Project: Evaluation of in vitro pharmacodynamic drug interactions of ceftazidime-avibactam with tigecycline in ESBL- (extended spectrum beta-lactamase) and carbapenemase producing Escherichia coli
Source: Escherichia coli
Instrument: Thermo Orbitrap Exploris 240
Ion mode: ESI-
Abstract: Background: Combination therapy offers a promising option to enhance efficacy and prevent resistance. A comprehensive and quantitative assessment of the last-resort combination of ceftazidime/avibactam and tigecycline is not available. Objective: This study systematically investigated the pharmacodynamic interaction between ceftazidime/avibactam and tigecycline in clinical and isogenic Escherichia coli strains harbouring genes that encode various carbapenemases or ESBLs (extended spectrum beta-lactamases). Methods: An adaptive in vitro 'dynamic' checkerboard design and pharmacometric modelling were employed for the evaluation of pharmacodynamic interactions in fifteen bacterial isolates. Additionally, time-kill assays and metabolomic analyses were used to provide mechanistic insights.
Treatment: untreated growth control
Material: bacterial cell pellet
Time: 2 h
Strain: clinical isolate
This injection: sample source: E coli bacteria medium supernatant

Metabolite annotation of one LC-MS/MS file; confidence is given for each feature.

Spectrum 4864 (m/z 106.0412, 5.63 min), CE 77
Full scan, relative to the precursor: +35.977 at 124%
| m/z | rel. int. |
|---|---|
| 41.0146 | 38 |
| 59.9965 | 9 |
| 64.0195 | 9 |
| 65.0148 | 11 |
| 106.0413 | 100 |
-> Composition C5H4N3-; not identified further. (p = 1.00).
Peaks: 64.0195: C4H2N- (CH2N2 lost); 65.0148: C3HN2- (C2H3N lost); 106.0413: precursor

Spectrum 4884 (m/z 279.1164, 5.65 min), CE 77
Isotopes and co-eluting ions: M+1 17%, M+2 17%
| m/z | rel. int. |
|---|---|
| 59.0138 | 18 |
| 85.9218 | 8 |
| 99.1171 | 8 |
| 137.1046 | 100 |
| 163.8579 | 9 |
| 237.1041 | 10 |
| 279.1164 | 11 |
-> Unassigned.

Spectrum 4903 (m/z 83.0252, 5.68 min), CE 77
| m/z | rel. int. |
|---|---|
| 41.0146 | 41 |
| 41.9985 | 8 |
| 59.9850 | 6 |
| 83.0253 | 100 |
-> Composition C3H3N2O-; not identified further. (p = 1.00).
Possible structures for C3H4N2O [M-H]- (probability): 1,3-Dihydroimidazol-2-one, O=c1[nH]cc[nH]1 0.28; 4H-1,3-oxazol-5-imine, N=C1CN=CO1 0.06; Cyanoacetamide, N#CCC(N)=O 0.05; something else 0.61
Peaks: 41.9985: CNO- (C2H3N lost); 83.0253: precursor

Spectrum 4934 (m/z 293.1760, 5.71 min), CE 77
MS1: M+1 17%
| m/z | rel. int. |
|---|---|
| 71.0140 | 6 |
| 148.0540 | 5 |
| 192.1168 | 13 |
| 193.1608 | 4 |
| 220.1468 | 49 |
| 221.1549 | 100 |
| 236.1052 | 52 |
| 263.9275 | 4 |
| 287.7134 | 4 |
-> Unknown.

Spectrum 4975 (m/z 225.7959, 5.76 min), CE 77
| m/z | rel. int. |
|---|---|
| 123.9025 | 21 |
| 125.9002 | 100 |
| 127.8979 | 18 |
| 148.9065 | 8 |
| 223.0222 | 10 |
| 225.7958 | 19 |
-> Not annotated.

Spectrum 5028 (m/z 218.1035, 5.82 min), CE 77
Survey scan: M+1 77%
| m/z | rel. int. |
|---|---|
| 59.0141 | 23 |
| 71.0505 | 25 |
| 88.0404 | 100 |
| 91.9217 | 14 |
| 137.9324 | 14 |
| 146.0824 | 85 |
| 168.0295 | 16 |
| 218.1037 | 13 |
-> Not annotated.

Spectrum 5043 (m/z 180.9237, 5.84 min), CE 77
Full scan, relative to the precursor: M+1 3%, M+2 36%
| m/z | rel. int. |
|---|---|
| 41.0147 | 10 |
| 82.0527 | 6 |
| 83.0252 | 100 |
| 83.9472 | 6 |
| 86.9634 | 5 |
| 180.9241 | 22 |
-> Not annotated.

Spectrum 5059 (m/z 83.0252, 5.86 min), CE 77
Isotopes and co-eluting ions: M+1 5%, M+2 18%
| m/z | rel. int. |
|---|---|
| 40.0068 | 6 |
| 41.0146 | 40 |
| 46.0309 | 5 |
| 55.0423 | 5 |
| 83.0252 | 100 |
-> Composition C3H3N2O-; not identified further. (p = 1.00).
Possible structures for C3H4N2O [M-H]- (probability): 1,3-Dihydroimidazol-2-one, O=c1[nH]cc[nH]1 0.28; Cyanoacetamide, N#CCC(N)=O 0.06; 1,3-diiminopropan-2-one, N=CC(=O)C=N 0.04; something else 0.62

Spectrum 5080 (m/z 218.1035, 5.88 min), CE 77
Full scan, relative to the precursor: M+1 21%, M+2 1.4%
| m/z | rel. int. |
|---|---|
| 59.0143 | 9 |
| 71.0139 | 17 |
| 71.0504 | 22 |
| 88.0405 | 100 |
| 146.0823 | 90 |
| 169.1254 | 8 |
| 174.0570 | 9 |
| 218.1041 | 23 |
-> [M-H]-, C9H17NO5, CC(C)(CO)C(O)C(=O)NCCC(=O)O, pantothenic acid [level 2]. Class: Organic oxygen compounds > Organooxygen compounds.
Peaks: 59.0143: C2H3O2- acetate or sugar cross-ring ion; 71.0139: C3H3O2-; 71.0504: C4H7O- (piece *C(C)(C)CO); 88.0405: C3H6NO2-; 146.0823: C6H12NO3- (piece *NC(=O)C(O)C(C)(C)CO); 218.1041: precursor

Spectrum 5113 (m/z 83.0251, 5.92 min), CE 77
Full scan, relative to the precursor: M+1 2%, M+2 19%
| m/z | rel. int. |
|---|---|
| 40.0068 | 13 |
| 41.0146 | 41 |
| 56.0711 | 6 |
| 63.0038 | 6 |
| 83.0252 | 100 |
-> Composition C3H3N2O-; not identified further. (p = 1.00).
Possible structures for C3H4N2O [M-H]- (probability): 1,3-Dihydroimidazol-2-one, O=c1[nH]cc[nH]1 0.28; 4H-1,3-oxazol-5-imine, N=C1CN=CO1 0.05; Cyanoacetamide, N#CCC(N)=O 0.03; something else 0.64

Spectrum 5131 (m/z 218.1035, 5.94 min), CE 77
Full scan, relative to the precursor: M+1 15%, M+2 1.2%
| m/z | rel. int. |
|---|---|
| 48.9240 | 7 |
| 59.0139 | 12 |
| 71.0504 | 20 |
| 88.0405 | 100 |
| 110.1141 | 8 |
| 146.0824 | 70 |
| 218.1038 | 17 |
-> [M-H]- of C9H17NO5: pantothenic acid, CC(C)(CO)C(O)C(=O)NCCC(=O)O. Class: Organooxygen compounds. (p = 0.95).
Possible structures for C9H17NO5 [M-H]- (probability): pantothenic acid, CC(C)(CO)C(O)C(=O)NCCC(=O)O 0.95; something else 0.05
Peaks: 59.0139: C2H3O2- acetate or sugar cross-ring ion; 71.0504: C4H7O- (piece *C(C)(C)CO); 88.0405: C3H6NO2-; 146.0824: C6H12NO3- (piece *NC(=O)C(O)C(C)(C)CO); 218.1038: precursor

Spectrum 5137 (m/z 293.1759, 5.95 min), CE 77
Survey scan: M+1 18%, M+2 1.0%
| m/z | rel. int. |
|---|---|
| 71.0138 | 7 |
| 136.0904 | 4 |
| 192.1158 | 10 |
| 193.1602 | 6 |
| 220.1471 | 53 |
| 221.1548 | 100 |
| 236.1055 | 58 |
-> Unknown.
